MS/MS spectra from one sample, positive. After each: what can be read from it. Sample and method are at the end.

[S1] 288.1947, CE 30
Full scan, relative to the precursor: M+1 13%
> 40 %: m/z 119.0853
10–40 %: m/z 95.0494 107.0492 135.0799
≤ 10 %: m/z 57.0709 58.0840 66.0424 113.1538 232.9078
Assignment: C18H26NO2+; most likely C18H22O2 as [M+NH4]+. No structure assigned. Class: Benzene and substituted derivatives. Estimated probability 0.97. tR 0.2 min.
Structure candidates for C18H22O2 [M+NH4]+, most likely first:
- Dicumyl peroxide, CC(C)(OOC(C)(C)c1ccccc1)c1ccccc1 (0.10)
- none of these (0.90)
Peaks:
- 135.0799 = C9H11O+ (loss of C9H15NO)
- 119.0853 = C9H11+ (loss of C9H15NO2)
- 107.0492 = C7H7O+ (loss of C11H19NO)
- 95.0494 = C6H7O+ (loss of C12H19NO)
- 57.0709 = C4H9+

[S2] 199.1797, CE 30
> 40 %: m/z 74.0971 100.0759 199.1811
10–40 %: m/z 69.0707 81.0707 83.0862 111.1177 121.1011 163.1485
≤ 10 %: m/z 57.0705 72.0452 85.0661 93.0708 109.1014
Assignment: C11H23N2O+; most likely C11H22N2O as [M+H]+. No structure assigned. Class: Organic carbonic acids and derivatives. Estimated probability 0.97. tR 0.3 min.
Structure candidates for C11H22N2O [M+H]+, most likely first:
- 3-cyclohexyl-1,1-diethylurea, CCN(CC)C(=O)NC1CCCCC1 (0.17)
- none of these (0.83)
Peaks:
- 199.1811 = C11H23N2O+ precursor
- 121.1011 = C9H13+ (loss of C2H10N2O)
- 111.1177 = C8H15+ (loss of C3H8N2O)
- 109.1014 = C8H13+ (loss of C3H10N2O)
- 100.0759 = C5H10NO+ (loss of C6H13N)
- 93.0708 = C7H9+ (loss of C4H14N2O)
- 85.0661 = C5H9O+ (loss of C6H14N2)
- 83.0862 = C6H11+ (loss of C5H12N2O)
- 81.0707 = C6H9+ (loss of C5H14N2O)
- 74.0971 = C4H12N+ (loss of C7H11NO)
- 72.0452 = C3H6NO+ (loss of C8H17N)
- 69.0707 = C5H9+ (loss of C6H14N2O)
- 57.0705 = C4H9+ (loss of C7H14N2O)

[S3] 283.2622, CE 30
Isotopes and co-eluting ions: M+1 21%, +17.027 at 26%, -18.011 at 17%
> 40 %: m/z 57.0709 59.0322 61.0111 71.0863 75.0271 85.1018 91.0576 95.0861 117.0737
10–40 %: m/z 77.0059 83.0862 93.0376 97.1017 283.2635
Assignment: Composition C18H35O2+; not identified further. Estimated probability 0.99. tR 0.3 min.
Peaks:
- 283.2635 = C18H35O2+ precursor
- 97.1017 = C7H13+ (loss of C11H22O2)
- 95.0861 = C7H11+ (loss of C11H24O2)
- 85.1018 = C6H13+ (loss of C12H22O2)
- 83.0862 = C6H11+
- 71.0863 = C5H11+
- 57.0709 = C4H9+

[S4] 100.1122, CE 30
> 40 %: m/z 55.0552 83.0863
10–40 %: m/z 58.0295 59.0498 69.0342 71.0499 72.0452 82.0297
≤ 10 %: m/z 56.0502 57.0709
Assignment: Composition C6H14N+; not identified further. Estimated probability 0.97. tR 0.4 min.
Peaks:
- 83.0863 = C6H11+ (loss of NH3)
- 57.0709 = C4H9+ (loss of C2H5N)
- 56.0502 = C3H6N+ (loss of C3H8)
- 55.0552 = C4H7+ (loss of C2H7N)

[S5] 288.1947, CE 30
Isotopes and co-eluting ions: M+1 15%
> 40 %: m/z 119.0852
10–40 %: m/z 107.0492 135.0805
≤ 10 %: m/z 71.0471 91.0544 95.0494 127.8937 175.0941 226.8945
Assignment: C18H26NO2+; most likely C18H22O2 as [M+NH4]+. No structure assigned. Class: Benzene and substituted derivatives. Estimated probability 0.98. tR 0.6 min.
Structure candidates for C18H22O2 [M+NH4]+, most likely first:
- Dicumyl peroxide, CC(C)(OOC(C)(C)c1ccccc1)c1ccccc1 (0.10)
- none of these (0.90)
Peaks:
- 135.0805 = C9H11O+ (loss of C9H15NO)
- 119.0852 = C9H11+ (loss of C9H15NO2)
- 107.0492 = C7H7O+ (loss of C11H19NO)
- 95.0494 = C6H7O+ (loss of C12H19NO)
- 91.0544 = C7H7+ (loss of C11H19NO2)

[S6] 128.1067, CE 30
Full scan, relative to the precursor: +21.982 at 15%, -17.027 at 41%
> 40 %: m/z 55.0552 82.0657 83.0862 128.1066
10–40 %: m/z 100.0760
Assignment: Composition C7H14NO+; not identified further. Estimated probability 1.00. tR 0.7 min.
Structure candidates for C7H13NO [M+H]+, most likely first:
- N-Cyclohexylformamide, O=CNC1CCCCC1 (0.21)
- none of these (0.79)
Peaks:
- 128.1066 = C7H14NO+ precursor
- 100.0760 = C5H10NO+ (loss of C2H4)
- 83.0862 = C6H11+ (loss of CH3NO)
- 82.0657 = C5H8N+ (loss of C2H6O)
- 55.0552 = C4H7+ (loss of C3H7NO)

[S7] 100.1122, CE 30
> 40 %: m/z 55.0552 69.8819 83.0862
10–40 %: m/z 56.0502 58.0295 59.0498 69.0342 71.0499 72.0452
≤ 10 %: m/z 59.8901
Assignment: C6H14N+; most likely C6H13N as [M+H]+. No structure assigned. Estimated probability 0.94. tR 0.8 min.
Structure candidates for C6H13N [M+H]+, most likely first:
- Cyclohexylamine, NC1CCCCC1 (0.27)
- none of these (0.73)
Peaks:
- 83.0862 = C6H11+ (loss of NH3)
- 56.0502 = C3H6N+ (loss of C3H8)
- 55.0552 = C4H7+ (loss of C2H7N)

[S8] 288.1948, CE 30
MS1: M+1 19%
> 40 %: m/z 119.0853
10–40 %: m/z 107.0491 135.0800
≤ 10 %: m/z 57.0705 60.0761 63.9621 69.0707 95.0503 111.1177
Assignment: C18H26NO2+; most likely C18H22O2 as [M+NH4]+. No structure assigned. Class: Benzene and substituted derivatives. Estimated probability 0.96. tR 0.8 min.
Structure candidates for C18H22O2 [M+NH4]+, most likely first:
- Dicumyl peroxide, CC(C)(OOC(C)(C)c1ccccc1)c1ccccc1 (0.10)
- none of these (0.90)
Peaks:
- 135.0800 = C9H11O+ (loss of C9H15NO)
- 119.0853 = C9H11+ (loss of C9H15NO2)
- 111.1177 = C8H15+ (loss of C10H11NO2)
- 107.0491 = C7H7O+ (loss of C11H19NO)
- 95.0503 = C6H7O+ (loss of C12H19NO)
- 69.0707 = C5H9+
- 57.0705 = C4H9+

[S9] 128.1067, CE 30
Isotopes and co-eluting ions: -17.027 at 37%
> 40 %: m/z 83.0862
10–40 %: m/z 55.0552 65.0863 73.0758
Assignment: Composition C7H14NO+; not identified further. Estimated probability 1.00. tR 0.9 min.
Peaks:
- 83.0862 = C6H11+ (loss of CH3NO)
- 55.0552 = C4H7+ (loss of C3H7NO)

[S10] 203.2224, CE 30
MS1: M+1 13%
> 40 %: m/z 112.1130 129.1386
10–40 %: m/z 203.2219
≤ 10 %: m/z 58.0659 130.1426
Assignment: [M+H]+ of Spermine (C10H26N4); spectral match. C(CCNCCCN)CNCCCN No standard was run, so an isomer is possible. tR 0.9 min.
Peaks:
- 203.2219 = C10H27N4+ precursor
- 129.1386 = C7H17N2+ (piece *CCCCNCCCN)
- 58.0659 = C3H8N+ (loss of C7H19N3)

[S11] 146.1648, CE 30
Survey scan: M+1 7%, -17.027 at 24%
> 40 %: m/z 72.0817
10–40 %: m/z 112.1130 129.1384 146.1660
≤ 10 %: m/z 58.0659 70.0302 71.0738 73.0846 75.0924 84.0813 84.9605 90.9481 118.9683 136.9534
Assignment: spermidine, NCCCCNCCCN; C7H19N3, [M+H]+. No standard was run. Class: Organonitrogen compounds. Estimated probability 0.92. tR 0.9 min.
Structure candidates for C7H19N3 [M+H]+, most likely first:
- spermidine, NCCCCNCCCN (0.92)
- none of these (0.08)
Peaks:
- 146.1660 = C7H20N3+ precursor
- 129.1384 = C7H17N2+ (loss of NH3)
- 75.0924 = C3H11N2+ (loss of C4H9N)
- 72.0817 = C4H10N+ (piece *CCCCN)
- 58.0659 = C3H8N+ (loss of C4H12N2)

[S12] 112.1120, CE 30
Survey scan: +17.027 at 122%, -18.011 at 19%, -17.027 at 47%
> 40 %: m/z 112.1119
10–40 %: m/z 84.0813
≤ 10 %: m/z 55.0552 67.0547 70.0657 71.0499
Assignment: Composition C7H14N+; not identified further. May be an in-source fragment. Estimated probability 1.00. tR 0.9 min.
Peaks:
- 112.1119 = C7H14N+ precursor
- 84.0813 = C5H10N+ (loss of C2H4)
- 70.0657 = C4H8N+ (loss of C3H6)
- 67.0547 = C5H7+ (loss of C2H7N)
- 55.0552 = C4H7+ (loss of C3H7N)

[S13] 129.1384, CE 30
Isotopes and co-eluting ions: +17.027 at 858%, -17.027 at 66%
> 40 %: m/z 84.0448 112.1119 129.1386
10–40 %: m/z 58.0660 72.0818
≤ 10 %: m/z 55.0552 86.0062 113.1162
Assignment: Composition C7H17N2+; not identified further. May be an in-source fragment. Estimated probability 1.00. tR 0.9 min.
Peaks:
- 129.1386 = C7H17N2+ precursor
- 112.1119 = C7H14N+ (loss of NH3)
- 72.0818 = C4H10N+ (loss of C3H7N)
- 58.0660 = C3H8N+ (loss of C4H9N)

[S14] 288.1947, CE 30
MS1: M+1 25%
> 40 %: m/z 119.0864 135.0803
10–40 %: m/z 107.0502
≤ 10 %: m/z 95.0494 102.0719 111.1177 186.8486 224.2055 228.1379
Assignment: C18H26NO2+; most likely C18H22O2 as [M+NH4]+. No structure assigned. Class: Benzene and substituted derivatives. Estimated probability 0.96. tR 1.0 min.
Structure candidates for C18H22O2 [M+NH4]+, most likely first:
- Dicumyl peroxide, CC(C)(OOC(C)(C)c1ccccc1)c1ccccc1 (0.10)
- none of these (0.90)
Peaks:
- 135.0803 = C9H11O+ (loss of C9H15NO)
- 119.0864 = C9H11+ (loss of C9H15NO2)
- 111.1177 = C8H15+ (loss of C10H11NO2)
- 107.0502 = C7H7O+ (loss of C11H19NO)
- 95.0494 = C6H7O+ (loss of C12H19NO)

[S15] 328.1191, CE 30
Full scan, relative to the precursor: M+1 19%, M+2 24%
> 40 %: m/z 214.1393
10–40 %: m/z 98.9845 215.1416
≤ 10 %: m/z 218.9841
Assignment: Unknown. tR 1.0 min.

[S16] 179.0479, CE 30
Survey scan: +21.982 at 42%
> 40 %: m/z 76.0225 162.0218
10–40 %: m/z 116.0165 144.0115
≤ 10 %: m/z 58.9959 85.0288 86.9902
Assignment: Cys-gly, NC(CS)C(=O)NCC(=O)O or a close isomer (C5H10N2O3S, [M+H]+). Class: Carboxylic acids and derivatives. Estimated probability 0.92. tR 1.3 min.
Structure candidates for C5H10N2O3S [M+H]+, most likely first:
- Cys-gly, NC(CS)C(=O)NCC(=O)O (0.92)
- none of these (0.08)
Peaks:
- 162.0218 = C5H8NO3S+ (loss of NH3)
- 144.0115 = C5H6NO2S+ (loss of H2O + NH3)
- 116.0165 = C4H6NOS+ (loss of CH5NO2)
- 76.0225 = C2H6NS+ (loss of C3H5NO3)
- 58.9959 = C2H3S+ (loss of C3H8N2O3)

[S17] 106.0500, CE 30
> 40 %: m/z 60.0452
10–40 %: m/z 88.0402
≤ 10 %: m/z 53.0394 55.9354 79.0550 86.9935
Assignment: SERINE, NC(CO)C(=O)O; C3H7NO3, [M+H]+. No standard was run. Class: Carboxylic acids and derivatives. Estimated probability 0.91. tR 1.3 min.
Structure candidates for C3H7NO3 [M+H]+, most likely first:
- SERINE, NC(CO)C(=O)O (0.91)
- none of these (0.09)
Peaks:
- 88.0402 = C3H6NO2+ (loss of H2O)
- 60.0452 = C2H6NO+ (loss of CH2O2)

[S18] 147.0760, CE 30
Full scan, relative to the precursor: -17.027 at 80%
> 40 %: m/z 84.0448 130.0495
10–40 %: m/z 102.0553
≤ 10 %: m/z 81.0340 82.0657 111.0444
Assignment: Glutamine, NC(=O)CCC(N)C(=O)O; C5H10N2O3, [M+H]+. No standard was run. Class: Carboxylic acids and derivatives. Estimated probability 0.91. tR 1.4 min.
Structure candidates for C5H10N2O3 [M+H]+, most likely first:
- Glutamine, NC(=O)CCC(N)C(=O)O (0.91)
- none of these (0.09)
Peaks:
- 130.0495 = C5H8NO3+ (loss of NH3)
- 102.0553 = C4H8NO2+ (loss of CH3NO)
- 84.0448 = C4H6NO+ (loss of CH5NO2)

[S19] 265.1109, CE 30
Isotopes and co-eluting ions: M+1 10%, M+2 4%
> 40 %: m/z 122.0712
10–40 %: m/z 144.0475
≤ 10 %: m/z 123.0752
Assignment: Composition C12H17N4OS+; not identified further. Estimated probability 1.00. tR 1.4 min.
Peaks:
- 144.0475 = C6H10NOS+ (loss of C6H7N3)
- 122.0712 = C6H8N3+ (loss of C6H9NOS)

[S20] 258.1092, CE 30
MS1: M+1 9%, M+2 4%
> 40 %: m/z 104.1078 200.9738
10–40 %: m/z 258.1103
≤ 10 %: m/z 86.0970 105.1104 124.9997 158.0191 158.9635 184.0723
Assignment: Composition C8H21NO6P+; not identified further. Class: Glycerophospholipids. Estimated probability 1.00. tR 1.5 min.
Peaks:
- 258.1103 = C8H21NO6P+ precursor
- 124.9997 = C2H6O4P+ (loss of C6H15NO2)
- 104.1078 = C5H14NO+ (loss of C3H7O5P)

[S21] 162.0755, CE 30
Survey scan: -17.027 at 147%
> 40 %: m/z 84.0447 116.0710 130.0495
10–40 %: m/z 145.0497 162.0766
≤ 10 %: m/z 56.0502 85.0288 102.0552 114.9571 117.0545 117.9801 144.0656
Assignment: [M+H]+ of Glutamic acid gamma methyl ester (C6H11NO4); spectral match. COC(=O)CCC(N)C(=O)O Isomers are not excluded. tR 1.5 min.
Peaks:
- 162.0766 = C6H12NO4+ precursor
- 145.0497 = C6H9O4+ (loss of NH3)
- 144.0656 = C6H10NO3+ (loss of H2O)
- 130.0495 = C5H8NO3+ (loss of CH4O)
- 117.0545 = C5H9O3+ (loss of CH3NO)
- 116.0710 = C5H10NO2+ (loss of CH2O2)
- 102.0552 = C4H8NO2+ (piece *CCC(N)C(=O)O)
- 85.0288 = C4H5O2+ (loss of C2H7NO2)
- 84.0447 = C4H6NO+ (loss of C2H6O3)
- 56.0502 = C3H6N+ (loss of C3H6O4)

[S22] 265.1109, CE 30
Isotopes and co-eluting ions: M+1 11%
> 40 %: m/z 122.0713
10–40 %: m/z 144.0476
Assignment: Composition C12H17N4OS+; not identified further. Class: Diazines. Estimated probability 1.00. tR 1.6 min.
Peaks:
- 144.0476 = C6H10NOS+ (loss of C6H7N3)
- 122.0713 = C6H8N3+ (loss of C6H9NOS)

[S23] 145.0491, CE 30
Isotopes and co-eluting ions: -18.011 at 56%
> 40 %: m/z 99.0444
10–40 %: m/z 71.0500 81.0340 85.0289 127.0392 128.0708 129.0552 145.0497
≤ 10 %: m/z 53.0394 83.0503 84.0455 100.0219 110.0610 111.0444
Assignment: Composition C6H9O4+; not identified further. May be an in-source fragment. Estimated probability 1.00. tR 1.7 min.
Peaks:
- 145.0497 = C6H9O4+ precursor
- 127.0392 = C6H7O3+ (loss of H2O)
- 99.0444 = C5H7O2+ (loss of CH2O2)
- 85.0289 = C4H5O2+ (loss of C2H4O2)
- 83.0503 = C5H7O+ (loss of CH2O3)
- 81.0340 = C5H5O+ (loss of CH2O2 + H2O)
- 71.0500 = C4H7O+ (loss of C2H2O3)
- 53.0394 = C4H5+ (loss of C2H4O4)

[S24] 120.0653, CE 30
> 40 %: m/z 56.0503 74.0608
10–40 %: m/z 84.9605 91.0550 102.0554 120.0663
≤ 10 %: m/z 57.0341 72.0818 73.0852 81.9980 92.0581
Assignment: C4H10NO3+; most likely C4H9NO3 as [M+H]+. No structure assigned. Class: Carboxylic acids and derivatives. Estimated probability 0.97. tR 1.8 min.
Structure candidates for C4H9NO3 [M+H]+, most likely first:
- threonine, CC(O)C(N)C(=O)O (0.16)
- none of these (0.84)
Peaks:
- 120.0663 = C4H10NO3+ precursor
- 102.0554 = C4H8NO2+ (loss of H2O)
- 74.0608 = C3H8NO+ (loss of CH2O2)
- 56.0503 = C3H6N+ (loss of CH2O2 + H2O)

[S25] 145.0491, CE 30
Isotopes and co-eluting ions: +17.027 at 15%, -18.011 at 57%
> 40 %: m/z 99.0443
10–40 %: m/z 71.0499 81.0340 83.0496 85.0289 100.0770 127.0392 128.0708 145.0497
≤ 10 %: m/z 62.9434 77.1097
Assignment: Composition C6H9O4+; not identified further. May be an in-source fragment. Estimated probability 1.00. tR 1.8 min.
Peaks:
- 145.0497 = C6H9O4+ precursor
- 127.0392 = C6H7O3+ (loss of H2O)
- 99.0443 = C5H7O2+ (loss of CH2O2)
- 85.0289 = C4H5O2+ (loss of C2H4O2)
- 83.0496 = C5H7O+ (loss of CH2O3)
- 81.0340 = C5H5O+ (loss of CH2O2 + H2O)
- 71.0499 = C4H7O+ (loss of C2H2O3)

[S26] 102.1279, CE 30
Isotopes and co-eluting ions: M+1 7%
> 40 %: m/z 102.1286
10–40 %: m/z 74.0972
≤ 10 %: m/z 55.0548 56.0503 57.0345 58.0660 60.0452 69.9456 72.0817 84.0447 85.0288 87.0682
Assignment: C6H16N+; most likely C6H15N as [M+H]+. No structure assigned. Class: Organonitrogen compounds. Estimated probability 0.98. tR 1.9 min.
Structure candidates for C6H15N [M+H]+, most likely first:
- Triethylamine, CCN(CC)CC (0.52)
- hexylamine, CCCCCCN (0.05)
- none of these (0.43)
Peaks:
- 102.1286 = C6H16N+ precursor
- 74.0972 = C4H12N+ (loss of C2H4)
- 72.0817 = C4H10N+ (loss of C2H6)
- 58.0660 = C3H8N+ (loss of C3H8)

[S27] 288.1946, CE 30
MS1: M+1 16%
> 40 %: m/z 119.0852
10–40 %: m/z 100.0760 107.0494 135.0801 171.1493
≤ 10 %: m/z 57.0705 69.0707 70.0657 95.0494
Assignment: C18H26NO2+; most likely C18H22O2 as [M+NH4]+. No structure assigned. Class: Benzene and substituted derivatives. Estimated probability 0.99. tR 1.9 min.
Peaks:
- 135.0801 = C9H11O+ (loss of C9H15NO)
- 119.0852 = C9H11+ (loss of C9H15NO2)
- 107.0494 = C7H7O+ (loss of C11H19NO)
- 95.0494 = C6H7O+ (loss of C12H19NO)
- 69.0707 = C5H9+
- 57.0705 = C4H9+

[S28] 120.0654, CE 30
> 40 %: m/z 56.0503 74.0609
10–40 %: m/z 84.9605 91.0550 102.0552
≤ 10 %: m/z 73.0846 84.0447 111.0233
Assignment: C4H10NO3+; most likely C4H9NO3 as [M+H]+. No structure assigned. Estimated probability 0.99. tR 2.0 min.
Structure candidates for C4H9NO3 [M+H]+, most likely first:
- threonine, CC(O)C(N)C(=O)O (0.39)
- Homoserine, NC(CCO)C(=O)O (0.04)
- none of these (0.57)
Peaks:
- 102.0552 = C4H8NO2+ (loss of H2O)
- 84.0447 = C4H6NO+ (loss of 2 H2O)
- 74.0609 = C3H8NO+ (loss of CH2O2)
- 56.0503 = C3H6N+ (loss of CH2O2 + H2O)

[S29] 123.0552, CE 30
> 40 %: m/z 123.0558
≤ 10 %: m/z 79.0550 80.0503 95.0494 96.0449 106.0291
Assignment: Nicotinamide, NC(=O)c1cccnc1; C6H6N2O, [M+H]+. No standard was run. Class: Pyridines and derivatives. Estimated probability 0.91. tR 2.0 min.
Structure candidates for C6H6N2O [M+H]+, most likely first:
- Nicotinamide, NC(=O)c1cccnc1 (0.91)
- none of these (0.09)
Peaks:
- 123.0558 = C6H7N2O+ precursor
- 106.0291 = C6H4NO+ (loss of NH3)
- 96.0449 = C5H6NO+ (loss of HCN)
- 80.0503 = C5H6N+ (loss of HNCO)

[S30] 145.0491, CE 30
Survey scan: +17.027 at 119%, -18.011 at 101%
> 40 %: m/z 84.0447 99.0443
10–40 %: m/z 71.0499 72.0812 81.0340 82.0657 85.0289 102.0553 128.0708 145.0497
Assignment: Composition C6H9O4+; not identified further. May be an in-source fragment. Estimated probability 1.00. tR 2.1 min.
Peaks:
- 145.0497 = C6H9O4+ precursor
- 99.0443 = C5H7O2+ (loss of CH2O2)
- 85.0289 = C4H5O2+ (loss of C2H4O2)
- 81.0340 = C5H5O+ (loss of CH2O2 + H2O)
- 71.0499 = C4H7O+ (loss of C2H2O3)

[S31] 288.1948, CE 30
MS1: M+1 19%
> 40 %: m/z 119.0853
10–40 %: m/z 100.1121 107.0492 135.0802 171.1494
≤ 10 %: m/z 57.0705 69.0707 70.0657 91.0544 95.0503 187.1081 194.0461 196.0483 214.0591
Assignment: C18H26NO2+; most likely C18H22O2 as [M+NH4]+. No structure assigned. Class: Benzene and substituted derivatives. Estimated probability 0.95. tR 2.2 min.
Peaks:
- 135.0802 = C9H11O+ (loss of C9H15NO)
- 119.0853 = C9H11+ (loss of C9H15NO2)
- 107.0492 = C7H7O+ (loss of C11H19NO)
- 95.0503 = C6H7O+ (loss of C12H19NO)
- 91.0544 = C7H7+ (loss of C11H19NO2)
- 69.0707 = C5H9+
- 57.0705 = C4H9+

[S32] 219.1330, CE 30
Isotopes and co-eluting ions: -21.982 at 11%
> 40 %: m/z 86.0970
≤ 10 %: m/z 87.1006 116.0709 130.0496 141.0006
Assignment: C9H19N2O4+; most likely C9H18N2O4 as [M+H]+. No structure assigned. Class: Carboxylic acids and derivatives. Estimated probability 0.97. tR 2.3 min.
Structure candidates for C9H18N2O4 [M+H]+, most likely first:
- isoleucylserine, CCC(C)C(N)C(=O)NC(CO)C(=O)O (0.17)
- none of these (0.83)
Peaks:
- 130.0496 = C5H8NO3+ (loss of C4H11NO)
- 116.0709 = C5H10NO2+ (loss of C4H9NO2)
- 86.0970 = C5H12N+ (loss of C4H7NO4)

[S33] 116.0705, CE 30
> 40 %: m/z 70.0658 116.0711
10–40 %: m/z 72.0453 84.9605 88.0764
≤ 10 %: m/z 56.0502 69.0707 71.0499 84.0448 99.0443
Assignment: Composition C5H10NO2+; not identified further. May be an in-source fragment. Estimated probability 1.00. tR 2.3 min.
Peaks:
- 116.0711 = C5H10NO2+ precursor
- 88.0764 = C4H10NO+ (loss of CO)
- 84.0448 = C4H6NO+ (loss of CH4O)
- 72.0453 = C3H6NO+ (loss of C2H4O)
- 71.0499 = C4H7O+ (loss of CH3NO)
- 70.0658 = C4H8N+ (loss of CH2O2)
- 56.0502 = C3H6N+ (loss of C2H4O2)

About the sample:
Source: Homo sapiens
Acquired on: Agilent 6545 QTOF
Preparation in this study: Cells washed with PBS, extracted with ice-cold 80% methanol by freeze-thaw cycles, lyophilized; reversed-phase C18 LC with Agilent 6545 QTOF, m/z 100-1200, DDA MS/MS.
Genotype: control (empty vector)
Strain: MDA-MB-231
Extract: 80% methanol
Material: breast cancer cells
Sample: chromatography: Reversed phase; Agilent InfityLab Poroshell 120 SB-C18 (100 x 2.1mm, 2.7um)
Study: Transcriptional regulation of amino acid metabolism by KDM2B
